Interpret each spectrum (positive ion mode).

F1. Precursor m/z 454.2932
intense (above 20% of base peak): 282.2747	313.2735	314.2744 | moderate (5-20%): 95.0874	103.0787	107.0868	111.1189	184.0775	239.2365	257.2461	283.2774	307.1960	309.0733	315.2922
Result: Assigned ions: 313.2735 C19H37O3+, 257.2461 C16H33O2+, 239.2365 C16H31O+. The ion is C21H45NO7P+. Likely class: Glycerophospholipids. (p = 0.99). tR 399 s.

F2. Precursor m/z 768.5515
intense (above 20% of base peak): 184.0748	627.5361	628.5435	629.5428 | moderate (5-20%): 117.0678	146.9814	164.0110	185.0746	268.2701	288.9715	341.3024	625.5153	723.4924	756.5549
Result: Assigned ions: 723.4924 C41H72O8P+, 628.5435 C37H75NO4P+, 627.5361 C41H71O4+, 341.3024 C21H41O3+, 184.0748 C12H10NO+, 164.0110 C4H7NO4P+. The ion is C43H79NO8P+. Likely class: Glycerophospholipids. (p = 0.94). tR 790 s.

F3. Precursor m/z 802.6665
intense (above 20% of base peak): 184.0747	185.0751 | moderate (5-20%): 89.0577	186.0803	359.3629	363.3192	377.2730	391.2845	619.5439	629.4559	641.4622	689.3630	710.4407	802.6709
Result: Lipid: PC O-38:1 (C46H92NO7P, [M+H]+). tR 489 s.

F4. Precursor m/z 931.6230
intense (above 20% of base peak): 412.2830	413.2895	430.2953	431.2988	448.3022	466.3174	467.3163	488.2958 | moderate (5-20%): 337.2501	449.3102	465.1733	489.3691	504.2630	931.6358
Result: Fragments: 466.3174 C26H44NO6+, 430.2953 C26H40NO4+, 412.2830 C26H38NO3+. The ion is C52H87N2O12+. Likely class: Steroids and steroid derivatives. (p = 1.00). tR 305 s.

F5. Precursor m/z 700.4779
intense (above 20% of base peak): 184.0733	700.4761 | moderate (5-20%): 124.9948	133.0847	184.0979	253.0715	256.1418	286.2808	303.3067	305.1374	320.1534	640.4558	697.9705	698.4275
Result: No confident match or formula. tR 638 s.

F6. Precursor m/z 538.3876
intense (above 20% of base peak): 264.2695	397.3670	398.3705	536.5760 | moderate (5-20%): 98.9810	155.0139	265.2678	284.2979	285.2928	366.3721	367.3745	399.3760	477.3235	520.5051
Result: Assigned ions: 397.3670 C25H49O3+, 366.3721 C24H48NO+, 264.2695 C18H34N+. LPE 22:0, C27H56NO7P, [M+H]+; lysophosphatidylethanolamine by its class-specific fragments. tR 535 s.

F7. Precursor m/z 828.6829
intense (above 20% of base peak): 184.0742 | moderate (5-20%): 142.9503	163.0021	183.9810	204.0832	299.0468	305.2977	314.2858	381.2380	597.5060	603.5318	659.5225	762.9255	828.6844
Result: Peaks explained: 603.5318 C39H71O4+, 381.2380 C18H38O6P+, 314.2858 C22H36N+. ether phosphatidylcholine; PC O-40:2; C48H94NO7P; [M+H]+. tR 483 s.

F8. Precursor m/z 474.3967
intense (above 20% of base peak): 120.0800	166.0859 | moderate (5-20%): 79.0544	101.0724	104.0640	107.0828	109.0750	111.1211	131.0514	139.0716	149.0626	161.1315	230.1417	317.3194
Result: Assigned ions: 317.3194 C23H41+, 166.0859 C9H12NO2+, 120.0800 C8H10N+. The ion is C30H52NO3+. Likely class: Carboxylic acids and derivatives. (p = 0.96). tR 635 s.

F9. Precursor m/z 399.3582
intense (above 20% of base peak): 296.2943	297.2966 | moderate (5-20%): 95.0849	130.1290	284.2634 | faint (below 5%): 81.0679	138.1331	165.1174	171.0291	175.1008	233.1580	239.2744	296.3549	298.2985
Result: Likely formula C23H46N2O3 ([M+H]+, ion C23H47N2O3+). Likely class: Carboxylic acids and derivatives. (p = 0.99). tR 405 s.
Chance of each structure for C23H46N2O3 [M+H]+: pendecamaine, CCCCCCCCCCCCCCCC(=O)NCCC[N+](C)(C)CC(=O)[O-] 0.50; other 0.50

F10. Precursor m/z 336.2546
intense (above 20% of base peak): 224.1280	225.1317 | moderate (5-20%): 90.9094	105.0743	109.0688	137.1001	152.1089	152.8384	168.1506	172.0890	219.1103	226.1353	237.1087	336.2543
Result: The ion is C20H34NO3+. (p = 0.97). tR 503 s.

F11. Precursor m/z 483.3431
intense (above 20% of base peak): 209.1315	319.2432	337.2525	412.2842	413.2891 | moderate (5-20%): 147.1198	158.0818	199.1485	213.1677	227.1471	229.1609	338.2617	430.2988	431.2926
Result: Fragments: 412.2842 C26H38NO3+, 337.2525 C24H33O+, 319.2432 C24H31+, 209.1315 C16H17+. glycocholic acid, CC(CCC(=O)NCC(=O)O)C1CCC2C3C(O)CC4CC(O)CCC4(C)C3CC(O)C12C or a close isomer (C26H43NO6, [M+NH4]+). Likely class: Steroids and steroid derivatives. (p = 0.98). tR 307 s.
Chance of each structure for C26H43NO6 [M+NH4]+: glycocholic acid, CC(CCC(=O)NCC(=O)O)C1CCC2C3C(O)CC4CC(O)CCC4(C)C3CC(O)C12C 0.45; CC(CCC(=O)NCC(=O)O)C1CCC2C3CC(O)C4CC(O)CCC4(C)C3CC(O)C12C 0.03; other 0.52

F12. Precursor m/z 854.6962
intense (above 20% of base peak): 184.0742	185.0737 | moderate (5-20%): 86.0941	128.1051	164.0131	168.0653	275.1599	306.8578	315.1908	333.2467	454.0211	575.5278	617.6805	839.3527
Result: Peaks explained: 315.1908 C13H32O6P+, 168.0653 C8H10NO3+. ether phosphatidylcholine; PC O-42:3; C50H96NO7P; [M+H]+. tR 476 s.

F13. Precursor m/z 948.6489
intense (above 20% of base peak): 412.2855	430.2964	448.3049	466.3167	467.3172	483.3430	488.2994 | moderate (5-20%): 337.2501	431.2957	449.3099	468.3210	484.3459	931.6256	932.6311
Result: The ion is C52H90N3O12+. Another ion of the same compound would help confirm this. (p = 0.91). tR 305 s.

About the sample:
MS platform: maXis
Run type: medium control
Data set: Bicarbonate and Pseudomonas 3D
Keywords: 3D Microbial culture
